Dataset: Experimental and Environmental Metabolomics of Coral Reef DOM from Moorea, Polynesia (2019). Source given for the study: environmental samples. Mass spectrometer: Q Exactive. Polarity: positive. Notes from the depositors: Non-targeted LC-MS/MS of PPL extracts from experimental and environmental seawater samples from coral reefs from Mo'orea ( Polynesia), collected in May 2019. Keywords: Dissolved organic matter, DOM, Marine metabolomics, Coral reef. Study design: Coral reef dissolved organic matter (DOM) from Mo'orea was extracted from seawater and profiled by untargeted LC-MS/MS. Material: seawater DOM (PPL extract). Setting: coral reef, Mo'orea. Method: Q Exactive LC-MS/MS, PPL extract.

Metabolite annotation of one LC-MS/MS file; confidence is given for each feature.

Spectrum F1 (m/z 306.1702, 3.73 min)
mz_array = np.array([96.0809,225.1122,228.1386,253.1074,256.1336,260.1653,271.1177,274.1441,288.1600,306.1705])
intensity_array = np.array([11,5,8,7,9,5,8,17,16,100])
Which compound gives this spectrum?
Ion C17H24NO4+, likely [M+H]+ of C17H23NO4; structure open. Estimated probability 0.88.
Peaks:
96.0809 C6H10N+
225.1122 C12H17O4+ (loss of C5H7N)
228.1386 C15H18NO+ (loss of C2H6O3)
256.1336 C16H18NO2+ (loss of CH6O2)
260.1653 C16H22NO2+ (loss of CH2O2)
274.1441 C16H20NO3+ (loss of CH4O)
288.1600 C17H22NO3+ (loss of H2O)
306.1705 precursor

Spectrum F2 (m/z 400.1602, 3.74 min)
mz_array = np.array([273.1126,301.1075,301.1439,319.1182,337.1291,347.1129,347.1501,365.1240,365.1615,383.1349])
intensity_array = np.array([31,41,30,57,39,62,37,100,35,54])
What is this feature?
The ion is C18H26NO9+. Estimated probability 1.00.
Peaks:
273.1126 C16H17O4+
301.1075 C17H17O5+ (loss of CH9NO4)
319.1182 C17H19O6+ (loss of CH7NO3)
337.1291 C17H21O7+ (loss of CH5NO2)
347.1129 C18H19O7+ (loss of 2 H2O + NH3)
365.1240 C18H21O8+ (loss of H2O + NH3)
383.1349 C18H23O9+ (loss of NH3)

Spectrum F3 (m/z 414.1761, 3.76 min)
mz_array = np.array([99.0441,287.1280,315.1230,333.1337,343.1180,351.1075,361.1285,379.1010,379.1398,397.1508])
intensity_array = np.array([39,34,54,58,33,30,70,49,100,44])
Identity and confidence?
Ion C19H28NO9+, likely [M+NH4]+ of C19H24O9; structure open. Estimated probability 0.97.
Peaks:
99.0441 C5H7O2+
287.1280 C17H19O4+
315.1230 C18H19O5+ (loss of CH9NO4)
333.1337 C18H21O6+ (loss of CH7NO3)
343.1180 C19H19O6+ (loss of H9NO3)
351.1075 C17H19O8+ (loss of C2H9NO)
361.1285 C19H21O7+ (loss of 2 H2O + NH3)
379.1398 C19H23O8+ (loss of H2O + NH3)
397.1508 C19H25O9+ (loss of NH3)

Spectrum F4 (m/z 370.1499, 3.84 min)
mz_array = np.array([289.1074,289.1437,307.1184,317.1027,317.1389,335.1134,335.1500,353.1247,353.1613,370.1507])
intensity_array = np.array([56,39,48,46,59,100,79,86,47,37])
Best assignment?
The ion is C17H24NO8+. Estimated probability 0.99.
Peaks:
289.1074 C16H17O5+ (loss of CH7NO3)
307.1184 C16H19O6+ (loss of CH5NO2)
317.1027 C17H17O6+ (loss of 2 H2O + NH3)
335.1134 C17H19O7+ (loss of H2O + NH3)
353.1247 C17H21O8+ (loss of NH3)
370.1507 precursor

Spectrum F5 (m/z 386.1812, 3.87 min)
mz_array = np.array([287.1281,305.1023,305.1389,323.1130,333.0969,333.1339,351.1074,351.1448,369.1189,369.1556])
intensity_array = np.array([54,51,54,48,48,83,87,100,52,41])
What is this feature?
Ion C18H28NO8+, likely [M+NH4]+ of C18H24O8; structure open. Estimated probability 0.99.
Peaks:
287.1281 C17H19O4+ (loss of CH9NO4)
305.1023 C16H17O6+ (loss of C2H11NO2)
305.1389 C17H21O5+ (loss of CH7NO3)
323.1130 C16H19O7+ (loss of C2H9NO)
333.1339 C18H21O6+ (loss of 2 H2O + NH3)
351.1448 C18H23O7+ (loss of H2O + NH3)
369.1556 C18H25O8+ (loss of NH3)

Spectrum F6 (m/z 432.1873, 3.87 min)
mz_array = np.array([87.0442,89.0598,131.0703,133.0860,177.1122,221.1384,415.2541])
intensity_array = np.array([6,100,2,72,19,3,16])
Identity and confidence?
Tentative composition C19H30NO10+. Estimated probability 0.81.
Peaks:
87.0442 C4H7O2+
89.0598 C4H9O2+
133.0860 C6H13O3+
177.1122 C8H17O4+

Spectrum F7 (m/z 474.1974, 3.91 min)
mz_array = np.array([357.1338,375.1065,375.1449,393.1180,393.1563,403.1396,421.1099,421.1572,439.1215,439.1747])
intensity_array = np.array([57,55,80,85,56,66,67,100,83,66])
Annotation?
The ion is C21H32NO11+. Estimated probability 0.97.
Peaks:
357.1338 C20H21O6+
375.1065 C19H19O8+ (loss of C2H13NO3)
375.1449 C20H23O7+ (loss of CH9NO4)
393.1180 C19H21O9+ (loss of C2H11NO2)
393.1563 C20H25O8+ (loss of CH7NO3)
403.1396 C21H23O8+ (loss of H9NO3)
421.1572 C17H27NO11+•

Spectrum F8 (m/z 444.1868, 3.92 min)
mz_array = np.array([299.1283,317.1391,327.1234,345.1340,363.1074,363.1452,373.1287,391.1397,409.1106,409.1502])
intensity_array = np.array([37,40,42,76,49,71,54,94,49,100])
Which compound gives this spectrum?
Ion C20H30NO10+, likely [M+NH4]+ of C20H26O10; structure open. Estimated probability 0.98.
Peaks:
299.1283 C18H19O4+
317.1391 C18H21O5+
327.1234 C19H19O5+
345.1340 C19H21O6+ (loss of CH9NO4)
363.1074 C18H19O8+ (loss of C2H11NO2)
363.1452 C19H23O7+ (loss of CH7NO3)
373.1287 C20H21O7+ (loss of H9NO3)
391.1397 C20H23O8+ (loss of 2 H2O + NH3)
409.1502 C20H25O9+ (loss of H2O + NH3)
